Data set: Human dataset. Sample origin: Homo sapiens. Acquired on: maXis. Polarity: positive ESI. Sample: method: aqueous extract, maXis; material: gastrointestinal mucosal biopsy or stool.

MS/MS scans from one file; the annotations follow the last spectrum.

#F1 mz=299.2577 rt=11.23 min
257.248 100 C16H33O2+ (C2H2O lost)
135.116 72 C10H15+
109.102 53
107.085 48 C8H11+
167.141 47
191.176 42
149.132 37 C11H17+
141.126 33 C9H17O+
163.147 31 C12H19+
95.087 29
#F2 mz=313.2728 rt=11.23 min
141.127 100 C9H17O+
123.117 39 C9H15+
109.101 28 C8H13+
253.251 27 C17H33O+ (C2H4O2 lost)
107.085 26 C8H11+
133.100 25 C10H13+
263.236 23 C18H31O+ (CH6O2 lost)
95.086 23 C7H11+
161.132 20 C12H17+
119.086 19 C9H11+
#F3 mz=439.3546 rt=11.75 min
189.163 100 C14H21+
121.101 49 C9H13+
161.133 47 C12H17+
175.148 45 C13H19+
135.116 45 C10H15+
95.084 42
159.117 42 C12H15+
205.194 39 C15H25+
133.100 38 C10H13+
149.132 37 C11H17+

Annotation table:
F1 (299.2577): Likely formula C18H34O3 ([M+H]+, ion C18H35O3+). (p = 0.91)
F2 (313.2728): Likely formula C19H36O3 ([M+H]+, ion C19H37O3+). Class: Fatty Acyls.
Possible structures for C19H36O3 [M+H]+ (probability): Methyl 10-oxooctadecanoate, CCCCCCCCC(=O)CCCCCCCCC(=O)OC: 0.10; other: 0.90
F3 (439.3546): Ion formula C30H47O2+; adduct and structure open.
